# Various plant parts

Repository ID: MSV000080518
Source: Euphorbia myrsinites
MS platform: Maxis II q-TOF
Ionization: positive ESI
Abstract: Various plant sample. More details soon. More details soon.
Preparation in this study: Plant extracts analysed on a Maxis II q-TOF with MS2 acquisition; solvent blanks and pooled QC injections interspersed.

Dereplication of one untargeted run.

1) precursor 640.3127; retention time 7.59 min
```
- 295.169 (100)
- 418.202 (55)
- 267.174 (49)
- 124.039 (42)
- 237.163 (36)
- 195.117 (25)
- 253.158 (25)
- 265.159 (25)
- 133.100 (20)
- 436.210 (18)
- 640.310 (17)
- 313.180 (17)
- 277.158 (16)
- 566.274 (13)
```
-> C35H46NO10+; most likely C35H45NO10 as [M+H]+. No structure assigned. Class: Carboxylic acids and derivatives. Confidence 0.96.
Peaks:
124.039 C6H6NO2+
195.117 C15H15+
237.163 C18H21+
253.158 C18H21O+
265.159 C19H21O+
267.174 C19H23O+
277.158 C20H21O+
295.169 C20H23O2+
313.180 C20H25O3+
436.210 C26H30NO5+
566.274 C32H40NO8+ (C3H6O2 lost)
640.310 precursor

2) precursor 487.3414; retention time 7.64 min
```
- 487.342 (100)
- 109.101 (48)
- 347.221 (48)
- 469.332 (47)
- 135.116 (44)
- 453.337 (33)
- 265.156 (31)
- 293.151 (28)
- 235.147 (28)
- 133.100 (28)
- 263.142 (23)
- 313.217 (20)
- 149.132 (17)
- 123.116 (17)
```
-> The ion is C30H47O5+. Confidence 1.00.
Peaks:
109.101 C8H13+
123.116 C9H15+
135.116 C10H15+
235.147 C18H19+
263.142 C19H19O+
265.156 C19H21O+
313.217 C21H29O2+
347.221 C21H31O4+
469.332 C30H45O4+ (H2O lost)
487.342 precursor

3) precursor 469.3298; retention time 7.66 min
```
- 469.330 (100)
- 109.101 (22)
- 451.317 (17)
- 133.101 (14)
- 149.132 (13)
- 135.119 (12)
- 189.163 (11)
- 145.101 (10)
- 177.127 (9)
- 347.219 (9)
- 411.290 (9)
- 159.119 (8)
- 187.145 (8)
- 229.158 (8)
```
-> The ion is C30H45O4+. Confidence 0.98.
Peaks:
109.101 C8H13+
145.101 C11H13+
177.127 C12H17O+
189.163 C14H21+
229.158 C16H21O+
347.219 C21H31O4+
411.290 C27H39O3+ (C3H6O lost)
451.317 C30H43O3+ (H2O lost)
469.330 precursor

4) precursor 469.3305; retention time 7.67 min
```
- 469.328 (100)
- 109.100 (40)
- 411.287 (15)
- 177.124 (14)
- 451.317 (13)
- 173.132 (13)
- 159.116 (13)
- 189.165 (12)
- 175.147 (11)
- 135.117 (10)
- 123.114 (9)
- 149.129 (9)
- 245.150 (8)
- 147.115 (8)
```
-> The ion is C30H45O4+. Confidence 0.98.
Peaks:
109.100 C8H13+
135.117 C10H15+
147.115 C11H15+
159.116 C12H15+
173.132 C13H17+
175.147 C13H19+
411.287 C27H39O3+ (C3H6O lost)
451.317 C30H43O3+ (H2O lost)
469.328 precursor

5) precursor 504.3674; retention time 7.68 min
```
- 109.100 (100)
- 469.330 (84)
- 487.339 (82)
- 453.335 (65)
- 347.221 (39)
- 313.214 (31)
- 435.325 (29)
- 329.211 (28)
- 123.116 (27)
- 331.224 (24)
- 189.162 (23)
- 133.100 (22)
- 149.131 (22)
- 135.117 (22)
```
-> C30H50NO5+; most likely C30H46O5 as [M+NH4]+. No structure assigned. Confidence 0.96.
Peaks:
109.100 C8H13+
123.116 C9H15+
135.117 C10H15+
189.162 C14H21+
313.214 C21H29O2+
329.211 C21H29O3+
331.224 C21H31O3+
347.221 C21H31O4+
469.330 C30H45O4+ (H2O + NH3 lost)
487.339 C30H47O5+ (NH3 lost)

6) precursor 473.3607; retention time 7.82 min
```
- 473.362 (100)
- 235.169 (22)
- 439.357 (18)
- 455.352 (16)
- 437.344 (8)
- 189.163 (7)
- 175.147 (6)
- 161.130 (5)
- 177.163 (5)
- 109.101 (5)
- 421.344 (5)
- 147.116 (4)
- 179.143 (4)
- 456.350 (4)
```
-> The ion is C30H49O4+. Class: Prenol lipids. Confidence 1.00.
Peaks:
109.101 C8H13+
147.116 C11H15+
175.147 C13H19+
177.163 C13H21+
179.143 C12H19O+
189.163 C14H21+
235.169 C15H23O2+
455.352 C30H47O3+ (H2O lost)
473.362 precursor

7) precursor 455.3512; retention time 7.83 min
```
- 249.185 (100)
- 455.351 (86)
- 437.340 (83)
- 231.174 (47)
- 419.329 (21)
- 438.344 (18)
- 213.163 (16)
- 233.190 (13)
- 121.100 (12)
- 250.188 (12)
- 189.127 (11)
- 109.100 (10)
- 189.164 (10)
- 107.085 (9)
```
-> The ion is C30H47O3+. Class: Prenol lipids. Confidence 1.00.
Peaks:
107.085 C8H11+
109.100 C8H13+
189.127 C13H17O+
189.164 C14H21+
213.163 C16H21+
231.174 C16H23O+
233.190 C16H25O+
249.185 C16H25O2+
419.329 C30H43O+ (2 H2O lost)
437.340 C30H45O2+ (H2O lost)
455.351 precursor

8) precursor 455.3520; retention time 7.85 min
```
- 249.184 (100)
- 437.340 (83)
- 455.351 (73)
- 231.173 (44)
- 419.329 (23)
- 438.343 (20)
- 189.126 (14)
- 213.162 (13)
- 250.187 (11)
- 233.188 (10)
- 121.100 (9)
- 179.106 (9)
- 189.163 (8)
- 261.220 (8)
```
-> The ion is C30H47O3+. Class: Prenol lipids. Confidence 1.00.
Peaks:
179.106 C11H15O2+
189.126 C13H17O+
189.163 C14H21+
213.162 C16H21+
231.173 C16H23O+
233.188 C16H25O+
249.184 C16H25O2+
261.220 C18H29O+
419.329 C30H43O+ (2 H2O lost)
437.340 C30H45O2+ (H2O lost)
455.351 precursor

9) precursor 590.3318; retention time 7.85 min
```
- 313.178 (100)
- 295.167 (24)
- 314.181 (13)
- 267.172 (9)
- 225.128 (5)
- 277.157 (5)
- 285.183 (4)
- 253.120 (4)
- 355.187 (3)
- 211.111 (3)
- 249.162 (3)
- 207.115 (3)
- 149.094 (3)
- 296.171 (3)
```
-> C32H48NO9+; most likely C32H44O9 as [M+NH4]+. No structure assigned. Confidence 0.97.
Peaks:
225.128 C16H17O+
267.172 C19H23O+
277.157 C20H21O+
295.167 C20H23O2+
313.178 C20H25O3+

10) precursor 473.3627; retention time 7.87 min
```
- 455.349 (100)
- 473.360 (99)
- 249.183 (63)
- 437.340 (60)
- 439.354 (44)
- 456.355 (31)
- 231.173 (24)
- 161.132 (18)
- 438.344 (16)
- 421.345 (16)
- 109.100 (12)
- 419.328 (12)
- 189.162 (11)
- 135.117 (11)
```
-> Ion formula probably C30H49O4+. This ion alone may not settle the call. Confidence 0.76.
Peaks:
109.100 C8H13+
135.117 C10H15+
189.162 C14H21+
231.173 C16H23O+
249.183 C16H25O2+
419.328 C30H43O+ (3 H2O lost)
437.340 C30H45O2+ (2 H2O lost)
455.349 C30H47O3+ (H2O lost)
473.360 precursor

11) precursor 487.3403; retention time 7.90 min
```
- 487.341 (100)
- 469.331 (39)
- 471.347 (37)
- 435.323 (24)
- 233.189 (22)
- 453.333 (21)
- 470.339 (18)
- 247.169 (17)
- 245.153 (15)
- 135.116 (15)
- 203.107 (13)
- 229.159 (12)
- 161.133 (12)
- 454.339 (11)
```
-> The ion is C30H47O5+. Confidence 0.95.
Peaks:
135.116 C10H15+
203.107 C13H15O2+
229.159 C16H21O+
233.189 C16H25O+
245.153 C16H21O2+
247.169 C16H23O2+
469.331 C30H45O4+ (H2O lost)
470.339 C30H46O4+•
487.341 precursor

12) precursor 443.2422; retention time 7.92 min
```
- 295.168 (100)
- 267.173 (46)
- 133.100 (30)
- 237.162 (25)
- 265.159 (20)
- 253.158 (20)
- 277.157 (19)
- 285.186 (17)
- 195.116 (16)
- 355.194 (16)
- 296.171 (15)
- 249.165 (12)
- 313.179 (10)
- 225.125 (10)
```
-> The ion is C26H35O6+. Confidence 0.91.
Peaks:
195.116 C15H15+
237.162 C18H21+
253.158 C18H21O+
265.159 C19H21O+
267.173 C19H23O+
277.157 C20H21O+
295.168 C20H23O2+
313.179 C20H25O3+

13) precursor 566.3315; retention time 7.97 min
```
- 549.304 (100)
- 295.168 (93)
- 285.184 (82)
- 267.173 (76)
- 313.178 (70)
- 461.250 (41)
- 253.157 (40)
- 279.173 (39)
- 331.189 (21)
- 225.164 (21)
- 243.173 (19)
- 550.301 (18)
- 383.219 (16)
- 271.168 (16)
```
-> C30H48NO9+; most likely C30H44O9 as [M+NH4]+. No structure assigned. Class: Prenol lipids. Confidence 0.93.
Peaks:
225.164 C17H21+
243.173 C17H23O+
253.157 C18H21O+
267.173 C19H23O+
271.168 C18H23O2+
279.173 C20H23O+
285.184 C19H25O2+
295.168 C20H23O2+
313.178 C20H25O3+
331.189 C20H27O4+
461.250 C26H37O7+
549.304 C30H45O9+ (NH3 lost)
550.301 C29H44NO9+ (CH4 lost)

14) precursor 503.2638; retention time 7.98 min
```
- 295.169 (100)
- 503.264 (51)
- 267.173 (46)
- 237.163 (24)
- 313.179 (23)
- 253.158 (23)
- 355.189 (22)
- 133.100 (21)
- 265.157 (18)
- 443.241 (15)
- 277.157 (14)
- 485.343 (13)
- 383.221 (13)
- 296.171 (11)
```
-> The ion is C28H39O8+. Class: Prenol lipids. Confidence 0.97.
Peaks:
237.163 C18H21+
253.158 C18H21O+
265.157 C19H21O+
267.173 C19H23O+
277.157 C20H21O+
295.169 C20H23O2+
313.179 C20H25O3+
355.189 C22H27O4+
383.221 C24H31O4+
443.241 C26H35O6+ (C2H4O2 lost)
503.264 precursor

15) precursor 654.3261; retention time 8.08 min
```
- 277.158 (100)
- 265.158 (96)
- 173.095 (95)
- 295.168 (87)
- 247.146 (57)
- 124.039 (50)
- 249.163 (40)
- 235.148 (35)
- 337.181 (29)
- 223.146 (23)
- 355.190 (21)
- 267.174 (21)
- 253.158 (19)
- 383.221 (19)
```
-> C36H48NO10+; most likely C36H47NO10 as [M+H]+. No structure assigned. Class: Carboxylic acids and derivatives. Confidence 0.94.
Peaks:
124.039 C6H6NO2+
173.095 C12H13O+
223.146 C17H19+
235.148 C18H19+
247.146 C19H19+
249.163 C19H21+
253.158 C18H21O+
265.158 C19H21O+
267.174 C19H23O+
277.158 C20H21O+
295.168 C20H23O2+
337.181 C25H23N+•
355.190 C22H27O4+
383.221 C24H31O4+

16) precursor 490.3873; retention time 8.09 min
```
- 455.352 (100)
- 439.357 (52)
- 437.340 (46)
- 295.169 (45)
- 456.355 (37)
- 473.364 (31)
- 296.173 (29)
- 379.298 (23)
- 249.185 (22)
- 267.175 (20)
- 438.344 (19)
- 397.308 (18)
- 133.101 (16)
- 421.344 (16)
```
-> The ion is C30H52NO4+. Confidence 0.90.
Peaks:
249.185 C16H25O2+
379.298 C27H39O+
397.308 C27H41O2+ (C3H11NO2 lost)
437.340 C30H45O2+ (2 H2O + NH3 lost)
455.352 C30H47O3+ (H2O + NH3 lost)

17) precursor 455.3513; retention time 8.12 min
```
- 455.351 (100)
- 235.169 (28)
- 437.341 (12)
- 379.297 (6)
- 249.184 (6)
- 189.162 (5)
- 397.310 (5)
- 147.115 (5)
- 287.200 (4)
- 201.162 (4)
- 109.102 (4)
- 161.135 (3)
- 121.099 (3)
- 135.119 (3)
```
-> The ion is C30H47O3+. Confidence 1.00.
Peaks:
189.162 C14H21+
201.162 C15H21+
235.169 C15H23O2+
249.184 C16H25O2+
287.200 C19H27O2+
379.297 C27H39O+ (C3H8O2 lost)
397.310 C27H41O2+ (C3H6O lost)
437.341 C30H45O2+ (H2O lost)
455.351 precursor

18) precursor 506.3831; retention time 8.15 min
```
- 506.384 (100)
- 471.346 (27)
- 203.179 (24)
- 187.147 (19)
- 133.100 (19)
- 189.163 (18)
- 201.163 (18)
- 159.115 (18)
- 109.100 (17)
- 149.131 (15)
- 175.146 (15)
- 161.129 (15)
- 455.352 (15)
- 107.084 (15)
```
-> The ion is C30H52NO5+. Confidence 1.00.
Peaks:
107.084 C8H11+
109.100 C8H13+
159.115 C12H15+
187.147 C14H19+
189.163 C14H21+
201.163 C15H21+
203.179 C15H23+
471.346 C30H47O4+ (H2O + NH3 lost)
506.384 precursor

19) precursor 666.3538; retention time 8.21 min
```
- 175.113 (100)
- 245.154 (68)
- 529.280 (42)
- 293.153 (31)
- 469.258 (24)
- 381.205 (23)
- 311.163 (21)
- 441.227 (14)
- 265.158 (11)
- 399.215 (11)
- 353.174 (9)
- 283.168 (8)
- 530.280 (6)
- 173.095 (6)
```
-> Level 4: C38H44FN7O3 | [M+H]+.
Peaks:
175.113 C9H16FO2+
311.163 C20H23O3+

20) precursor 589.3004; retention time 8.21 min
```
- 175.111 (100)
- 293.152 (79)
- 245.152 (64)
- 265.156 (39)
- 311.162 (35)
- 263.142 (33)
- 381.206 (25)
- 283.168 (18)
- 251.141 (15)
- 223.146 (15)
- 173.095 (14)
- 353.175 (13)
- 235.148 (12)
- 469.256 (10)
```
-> The ion is C32H45O10+. Confidence 0.98.
Peaks:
173.095 C12H13O+
175.111 C12H15O+
223.146 C17H19+
235.148 C18H19+
245.152 C16H21O2+
251.141 C18H19O+
263.142 C19H19O+
283.168 C19H23O2+
293.152 C20H21O2+
311.162 C20H23O3+
381.206 C24H29O4+
469.256 C28H37O6+

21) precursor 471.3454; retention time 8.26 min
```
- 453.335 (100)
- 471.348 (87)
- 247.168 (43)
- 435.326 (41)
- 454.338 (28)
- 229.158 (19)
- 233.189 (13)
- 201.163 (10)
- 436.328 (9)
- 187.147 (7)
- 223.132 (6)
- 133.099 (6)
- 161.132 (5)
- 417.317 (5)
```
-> The ion is C30H47O4+. Class: Prenol lipids. Confidence 1.00.
Peaks:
187.147 C14H19+
201.163 C15H21+
223.132 C13H19O3+
229.158 C16H21O+
233.189 C16H25O+
247.168 C16H23O2+
435.326 C30H43O2+ (2 H2O lost)
453.335 C30H45O3+ (H2O lost)
471.348 precursor

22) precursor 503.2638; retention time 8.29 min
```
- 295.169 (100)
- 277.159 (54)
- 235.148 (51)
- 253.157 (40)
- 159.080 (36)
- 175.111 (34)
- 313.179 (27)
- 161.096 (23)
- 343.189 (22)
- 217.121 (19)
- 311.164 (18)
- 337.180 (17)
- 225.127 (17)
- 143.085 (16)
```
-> The ion is C28H39O8+. Class: Prenol lipids. Confidence 0.98.
Peaks:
143.085 C11H11+
159.080 C11H11O+
161.096 C11H13O+
175.111 C12H15O+
217.121 C14H17O2+
225.127 C16H17O+
235.148 C18H19+
253.157 C18H21O+
277.159 C20H21O+
295.169 C20H23O2+
311.164 C20H23O3+
313.179 C20H25O3+
337.180 C22H25O3+
343.189 C21H27O4+

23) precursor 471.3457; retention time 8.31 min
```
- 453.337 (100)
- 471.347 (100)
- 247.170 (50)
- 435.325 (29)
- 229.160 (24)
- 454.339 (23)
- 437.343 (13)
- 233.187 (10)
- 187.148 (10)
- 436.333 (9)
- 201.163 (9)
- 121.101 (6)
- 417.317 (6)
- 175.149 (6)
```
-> The ion is C30H47O4+. Class: Prenol lipids. Confidence 1.00.
Peaks:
187.148 C14H19+
201.163 C15H21+
435.325 C30H43O2+ (2 H2O lost)
453.337 C30H45O3+ (H2O lost)
471.347 precursor

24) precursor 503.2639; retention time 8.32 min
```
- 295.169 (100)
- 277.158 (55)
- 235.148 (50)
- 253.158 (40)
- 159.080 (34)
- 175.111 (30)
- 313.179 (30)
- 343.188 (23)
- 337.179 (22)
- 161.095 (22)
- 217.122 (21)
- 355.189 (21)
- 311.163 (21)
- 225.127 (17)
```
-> The ion is C28H39O8+. Class: Prenol lipids. Confidence 0.98.
Peaks:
159.080 C11H11O+
161.095 C11H13O+
175.111 C12H15O+
217.122 C14H17O2+
225.127 C16H17O+
235.148 C18H19+
253.158 C18H21O+
277.158 C20H21O+
295.169 C20H23O2+
311.163 C20H23O3+
313.179 C20H25O3+
337.179 C22H25O3+
343.188 C21H27O4+
355.189 C22H27O4+

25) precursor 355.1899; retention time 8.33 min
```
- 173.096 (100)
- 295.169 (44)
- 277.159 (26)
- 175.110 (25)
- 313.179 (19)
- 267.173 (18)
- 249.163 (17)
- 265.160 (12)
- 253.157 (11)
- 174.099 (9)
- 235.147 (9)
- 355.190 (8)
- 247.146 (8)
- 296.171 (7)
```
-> The ion is C22H27O4+. Class: Steroids and steroid derivatives. Confidence 0.98.
Peaks:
173.096 C12H13O+
235.147 C18H19+
247.146 C19H19+
249.163 C19H21+
253.157 C18H21O+
267.173 C19H23O+ (C3H4O3 lost)
277.159 C20H21O+ (C2H6O3 lost)
295.169 C20H23O2+ (C2H4O2 lost)
313.179 C20H25O3+ (C2H2O lost)
355.190 precursor

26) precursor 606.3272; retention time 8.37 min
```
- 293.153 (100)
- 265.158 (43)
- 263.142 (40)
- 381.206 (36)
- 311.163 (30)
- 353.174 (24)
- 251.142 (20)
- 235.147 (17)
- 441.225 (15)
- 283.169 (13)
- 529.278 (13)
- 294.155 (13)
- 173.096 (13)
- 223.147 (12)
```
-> C32H48NO10+; most likely C32H44O10 as [M+NH4]+. No structure assigned. Confidence 0.99.
Peaks:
173.096 C12H13O+
223.147 C17H19+
235.147 C18H19+
251.142 C18H19O+
263.142 C19H19O+
265.158 C19H21O+
283.169 C19H23O2+
293.153 C20H21O2+
311.163 C20H23O3+
353.174 C22H25O4+
381.206 C24H29O4+
441.225 C26H33O6+
529.278 C30H41O8+ (C2H7NO2 lost)

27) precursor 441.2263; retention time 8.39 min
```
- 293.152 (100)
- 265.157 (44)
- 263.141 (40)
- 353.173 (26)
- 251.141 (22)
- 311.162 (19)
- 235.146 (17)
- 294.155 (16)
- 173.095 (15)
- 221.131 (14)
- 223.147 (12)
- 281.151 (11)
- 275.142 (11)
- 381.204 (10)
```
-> The ion is C26H33O6+. Confidence 0.97.
Peaks:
173.095 C12H13O+
221.131 C17H17+
223.147 C17H19+
235.146 C18H19+
251.141 C18H19O+
263.141 C19H19O+
265.157 C19H21O+
275.142 C20H19O+
281.151 C19H21O2+
293.152 C20H21O2+
311.162 C20H23O3+
353.173 C22H25O4+ (C4H8O2 lost)
381.204 C24H29O4+ (C2H4O2 lost)

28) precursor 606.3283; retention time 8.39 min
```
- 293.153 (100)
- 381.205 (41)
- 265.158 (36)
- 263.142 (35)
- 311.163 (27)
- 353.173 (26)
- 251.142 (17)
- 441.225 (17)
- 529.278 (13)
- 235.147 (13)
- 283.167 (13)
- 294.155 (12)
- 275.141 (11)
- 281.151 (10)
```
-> C32H48NO10+; most likely C32H44O10 as [M+NH4]+. No structure assigned. Confidence 0.99.
Peaks:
235.147 C18H19+
251.142 C18H19O+
263.142 C19H19O+
265.158 C19H21O+
275.141 C20H19O+
281.151 C19H21O2+
283.167 C19H23O2+
293.153 C20H21O2+
311.163 C20H23O3+
353.173 C22H25O4+
381.205 C24H29O4+
441.225 C26H33O6+
529.278 C30H41O8+ (C2H7NO2 lost)

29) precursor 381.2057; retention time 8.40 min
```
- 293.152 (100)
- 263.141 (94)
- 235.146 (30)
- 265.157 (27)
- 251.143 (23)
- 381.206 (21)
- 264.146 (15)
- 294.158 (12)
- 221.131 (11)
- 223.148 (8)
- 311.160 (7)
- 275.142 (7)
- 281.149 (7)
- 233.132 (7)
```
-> The ion is C24H29O4+. Confidence 0.97.
Peaks:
221.131 C17H17+
223.148 C17H19+
233.132 C18H17+
235.146 C18H19+
251.143 C18H19O+
263.141 C19H19O+
265.157 C19H21O+
275.142 C20H19O+
293.152 C20H21O2+ (C4H8O2 lost)
381.206 precursor

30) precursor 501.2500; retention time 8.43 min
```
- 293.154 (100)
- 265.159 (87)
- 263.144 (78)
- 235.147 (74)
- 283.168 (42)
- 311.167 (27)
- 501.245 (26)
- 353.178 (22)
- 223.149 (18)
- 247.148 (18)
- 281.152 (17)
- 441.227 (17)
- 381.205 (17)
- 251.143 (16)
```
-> The ion is C28H37O8+. Confidence 0.91.
Peaks:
235.147 C18H19+
247.148 C19H19+
251.143 C18H19O+
265.159 C19H21O+
281.152 C19H21O2+
283.168 C19H23O2+
293.154 C20H21O2+
311.167 C13H27O8+
381.205 C24H29O4+
441.227 C26H33O6+ (C2H4O2 lost)
501.245 precursor

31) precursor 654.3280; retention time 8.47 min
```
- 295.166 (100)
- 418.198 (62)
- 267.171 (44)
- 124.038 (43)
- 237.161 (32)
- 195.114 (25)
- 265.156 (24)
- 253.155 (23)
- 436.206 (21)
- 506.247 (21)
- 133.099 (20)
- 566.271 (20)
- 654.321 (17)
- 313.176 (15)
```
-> C36H48NO10+; most likely C36H47NO10 as [M+H]+. No structure assigned. Confidence 0.90.
Peaks:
124.038 C6H6NO2+
237.161 C18H21+
265.156 C19H21O+
295.166 C20H23O2+
418.198 C26H28NO4+
436.206 C23H32O8+•
506.247 C27H38O9+•
566.271 C32H40NO8+ (C4H8O2 lost)
654.321 precursor

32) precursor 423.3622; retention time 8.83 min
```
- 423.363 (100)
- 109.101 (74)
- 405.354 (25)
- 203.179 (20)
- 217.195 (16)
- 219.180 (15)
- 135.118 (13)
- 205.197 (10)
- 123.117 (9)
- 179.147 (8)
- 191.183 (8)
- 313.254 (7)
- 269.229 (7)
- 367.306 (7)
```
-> The ion is C30H47O+. Class: Prenol lipids. Confidence 0.97.
Peaks:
109.101 C8H13+
123.117 C9H15+
203.179 C15H23+
217.195 C16H25+
423.363 precursor

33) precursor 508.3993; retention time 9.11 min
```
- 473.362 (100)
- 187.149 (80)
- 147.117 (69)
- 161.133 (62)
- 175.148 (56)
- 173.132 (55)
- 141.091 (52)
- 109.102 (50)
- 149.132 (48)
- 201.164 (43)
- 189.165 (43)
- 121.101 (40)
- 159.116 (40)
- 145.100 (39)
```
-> C30H54NO5+; most likely C30H50O5 as [M+NH4]+. No structure assigned. Confidence 0.97.
Peaks:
141.091 C8H13O2+
145.100 C11H13+
159.116 C12H15+
173.132 C13H17+
175.148 C13H19+
201.164 C15H21+
473.362 C30H49O4+ (H2O + NH3 lost)
